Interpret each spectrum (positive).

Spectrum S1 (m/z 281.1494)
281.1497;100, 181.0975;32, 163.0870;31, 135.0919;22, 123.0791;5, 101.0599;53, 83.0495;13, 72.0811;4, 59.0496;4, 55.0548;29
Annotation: The ion is C14H21N2O4+. Another ion of the same compound would help confirm this. Estimated probability 0.92. Elutes at 0.5 min.
Peaks: 55.0548 C4H7+ | 59.0496 C3H7O+ | 72.0811 C4H10N+ | 83.0495 C5H7O+ | 101.0599 C5H9O2+ | 135.0919 C8H11N2+ | 163.0870 C9H11N2O+ | 181.0975 C9H13N2O2+ | 281.1497 C14H21N2O4+ precursor

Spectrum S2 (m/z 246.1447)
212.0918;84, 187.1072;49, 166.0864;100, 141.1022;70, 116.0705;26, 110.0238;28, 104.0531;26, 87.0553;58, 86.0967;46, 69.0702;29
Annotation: C10H20N3O4+; most likely C10H19N3O4 as [M+H]+. No structure assigned. Likely class: Carboxylic acids and derivatives. Estimated probability 0.97. Elutes at 0.6 min.
Chance of each structure for C10H19N3O4 [M+H]+: Asparaginyl-Isoleucine, CCC(C)C(NC(=O)C(N)CC(N)=O)C(=O)O (0.11) | Asn-Leu, CC(C)CC(NC(=O)C(N)CC(N)=O)C(=O)O (0.05) | none of these (0.84)
Peaks: 69.0702 C5H9+ | 86.0967 C5H12N+ | 87.0553 C3H7N2O+ | 110.0238 C5H4NO2+ | 116.0705 C5H10NO2+ | 141.1022 C7H13N2O+ | 166.0864 C9H12NO2+ loss of CH8N2O2 | 187.1072 C8H15N2O3+ loss of C2H5NO

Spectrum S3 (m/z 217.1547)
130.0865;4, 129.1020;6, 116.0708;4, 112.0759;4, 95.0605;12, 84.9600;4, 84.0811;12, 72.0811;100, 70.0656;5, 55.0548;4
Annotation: C10H21N2O3+; most likely C10H20N2O3 as [M+H]+. No structure assigned. Likely class: Carboxylic acids and derivatives. Estimated probability 0.94. Elutes at 0.4 min.
Chance of each structure for C10H20N2O3 [M+H]+: Valylvaline, CC(C)C(N)C(=O)NC(C(=O)O)C(C)C (0.18) | 2-(2-aminopentanoylamino)-3-methylbutanoic acid, CCCC(N)C(=O)NC(C(=O)O)C(C)C (0.04) | none of these (0.78)
Peaks: 70.0656 C4H8N+ | 72.0811 C4H10N+ | 84.0811 C5H10N+ | 95.0605 C5H7N2+ | 116.0708 C5H10NO2+ | 129.1020 C6H13N2O+ loss of C4H8O2 | 130.0865 C6H12NO2+ loss of C4H9NO

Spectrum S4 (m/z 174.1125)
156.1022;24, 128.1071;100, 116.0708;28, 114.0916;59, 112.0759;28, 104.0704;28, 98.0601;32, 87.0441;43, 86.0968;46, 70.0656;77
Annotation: C8H16NO3+; most likely C8H15NO3 as [M+H]+. No structure assigned. Estimated probability 0.91. Elutes at 0.5 min.
Chance of each structure for C8H15NO3 [M+H]+: CC(=O)CC(C)NC(C)C(=O)O (0.25) | N-acetyl-l-leucine, CC(=O)NC(CC(C)C)C(=O)O (0.10) | none of these (0.65)
Peaks: 70.0656 C4H8N+ | 86.0968 C5H12N+ loss of C3H4O3 | 87.0441 C4H7O2+ loss of C4H9NO | 98.0601 C5H8NO+ loss of C3H8O2 | 104.0704 C4H10NO2+ loss of C4H6O | 112.0759 C6H10NO+ loss of C2H6O2 | 114.0916 C6H12NO+ loss of C2H4O2 | 116.0708 C5H10NO2+ loss of C3H6O | 128.1071 C7H14NO+ loss of CH2O2 | 156.1022 C8H14NO2+ loss of H2O

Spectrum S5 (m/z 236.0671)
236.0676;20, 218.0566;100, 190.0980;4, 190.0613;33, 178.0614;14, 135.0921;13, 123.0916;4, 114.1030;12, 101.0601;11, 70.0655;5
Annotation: C10H10N3O4+; most likely C10H9N3O4 as [M+H]+. No structure assigned. Estimated probability 0.92. Elutes at 0.5 min.
Peaks: 178.0614 C8H8N3O2+ loss of C2H2O2 | 190.0613 C9H8N3O2+ loss of CH2O2 | 218.0566 C10H8N3O3+ loss of H2O | 236.0676 C10H10N3O4+ precursor

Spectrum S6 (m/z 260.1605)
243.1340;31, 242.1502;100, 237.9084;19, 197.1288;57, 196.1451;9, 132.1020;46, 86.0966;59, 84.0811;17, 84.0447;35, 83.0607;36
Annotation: C11H22N3O4+; most likely C11H21N3O4 as [M+H]+. No structure assigned. Likely class: Carboxylic acids and derivatives. Estimated probability 0.96. Elutes at 0.6 min.
Chance of each structure for C11H21N3O4 [M+H]+: Gln-Ile, CCC(C)C(NC(=O)C(N)CCC(N)=O)C(=O)O (0.10) | Gln-Leu, CC(C)CC(NC(=O)C(N)CCC(N)=O)C(=O)O (0.06) | none of these (0.84)
Peaks: 83.0607 C4H7N2+ | 84.0447 C4H6NO+ | 84.0811 C5H10N+ | 86.0966 C5H12N+ | 132.1020 C6H14NO2+ | 196.1451 C10H18N3O+ loss of CH2O2 + H2O | 197.1288 C10H17N2O2+ loss of CH5NO2 | 242.1502 C11H20N3O3+ loss of H2O | 243.1340 C11H19N2O4+ loss of NH3

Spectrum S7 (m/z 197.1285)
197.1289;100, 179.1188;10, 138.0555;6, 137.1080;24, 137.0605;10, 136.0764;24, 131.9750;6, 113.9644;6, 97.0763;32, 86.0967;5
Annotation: The ion is C10H17N2O2+. Estimated probability 0.97. Elutes at 0.6 min.
Peaks: 86.0967 C5H12N+ | 97.0763 C5H9N2+ | 136.0764 C8H10NO+ loss of C2H7NO | 137.0605 C8H9O2+ loss of C2H8N2 | 137.1080 C8H13N2+ loss of C2H4O2 | 138.0555 C7H8NO2+ loss of C3H9N | 179.1188 C10H15N2O+ loss of H2O | 197.1289 C10H17N2O2+ precursor

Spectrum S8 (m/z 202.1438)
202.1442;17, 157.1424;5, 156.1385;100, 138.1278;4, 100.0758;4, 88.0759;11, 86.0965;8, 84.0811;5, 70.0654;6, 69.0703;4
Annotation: C10H20NO3+; most likely C10H19NO3 as [M+H]+. No structure assigned. Likely class: Carboxylic acids and derivatives. Estimated probability 0.99. Elutes at 0.4 min.
Chance of each structure for C10H19NO3 [M+H]+: CC(=O)C(C)NC(CC(C)C)C(=O)O (in silico) (0.08) | CCC(C)C(NC(C)C(C)=O)C(=O)O (in silico) (0.07) | none of these (0.85)
Peaks: 69.0703 C5H9+ | 70.0654 C4H8N+ | 84.0811 C5H10N+ | 86.0965 C5H12N+ | 88.0759 C4H10NO+ | 156.1385 C9H18NO+ loss of CH2O2 | 202.1442 C10H20NO3+ precursor

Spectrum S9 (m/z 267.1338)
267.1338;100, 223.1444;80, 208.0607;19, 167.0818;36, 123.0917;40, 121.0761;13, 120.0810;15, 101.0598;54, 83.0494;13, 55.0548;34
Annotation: Ion formula probably C13H19N2O4+. Another ion of the same compound would help confirm this. Estimated probability 0.89. Elutes at 0.4 min.
Peaks: 55.0548 C4H7+ | 83.0494 C5H7O+ | 101.0598 C5H9O2+ | 120.0810 C8H10N+ | 121.0761 C7H9N2+ | 123.0917 C7H11N2+ | 167.0818 C8H11N2O2+ | 208.0607 C10H10NO4+ loss of C3H9N | 223.1444 C12H19N2O2+ loss of CO2 | 267.1338 C13H19N2O4+ precursor

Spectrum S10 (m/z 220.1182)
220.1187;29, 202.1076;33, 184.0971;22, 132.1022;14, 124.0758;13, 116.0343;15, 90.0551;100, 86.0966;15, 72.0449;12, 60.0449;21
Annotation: Putatively pantothenic acid (C9H17NO5, [M+H]+): CC(C)(CO)C(O)C(=O)NCCC(=O)O. (Organooxygen compounds). Elutes at 0.5 min.
Peaks: 72.0449 C3H6NO+ | 86.0966 C5H12N+ | 90.0551 C3H8NO2+ | 116.0343 C4H6NO3+ | 124.0758 C7H10NO+ loss of C2H8O4 | 184.0971 C9H14NO3+ loss of 2 H2O | 202.1076 C9H16NO4+ loss of H2O | 220.1187 C9H18NO5+ precursor

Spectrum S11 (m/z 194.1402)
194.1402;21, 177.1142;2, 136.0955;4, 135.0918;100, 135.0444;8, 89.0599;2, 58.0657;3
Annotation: C9H16N5+; most likely C9H15N5 as [M+H]+. No structure assigned. Estimated probability 0.92. Elutes at 0.5 min.
Peaks: 135.0918 C8H11N2+ loss of CH5N3 | 194.1402 C9H16N5+ precursor

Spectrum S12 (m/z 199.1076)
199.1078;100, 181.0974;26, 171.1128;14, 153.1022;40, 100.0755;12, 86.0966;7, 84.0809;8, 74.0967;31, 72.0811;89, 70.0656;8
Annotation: The ion is C9H15N2O3+. Estimated probability 0.99. Elutes at 0.4 min.
Chance of each structure: 1-[(2S)-2-amino-3-methylbutanoyl]pyrrolidine-2,5-dione, CC(C)C(N)C(=O)N1C(=O)CCC1=O as [M+H]+ (0.10) | 2-[(2-acetamidoacetyl)amino]-3-methylbutanoic acid, CC(=O)NCC(=O)NC(C(=O)O)C(C)C as [M+H-H2O]+ (0.03) | CC(=O)C1NC(=O)C(C(C)C)NC1=O as [M+H]+ (in silico) (0.03) | none of these (0.84)
Peaks: 70.0656 C4H8N+ | 72.0811 C4H10N+ | 74.0967 C4H12N+ | 84.0809 C5H10N+ | 86.0966 C5H12N+ | 100.0755 C5H10NO+ loss of C4H5NO2 | 153.1022 C8H13N2O+ loss of CH2O2 | 171.1128 C8H15N2O2+ loss of CO | 181.0974 C9H13N2O2+ loss of H2O | 199.1078 C9H15N2O3+ precursor

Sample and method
Organism or sample type: Rattus norvegicus
Mass spectrometer: Q Exactive
Preparation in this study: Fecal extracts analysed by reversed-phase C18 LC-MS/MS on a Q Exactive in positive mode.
Material: feces
Setting: chronic disruption of rhythms
Treatment: control diet
Title: ONR Primary - Rat - fecal
Keywords: ONR, Stool, metabolomics, sleep, GNPS
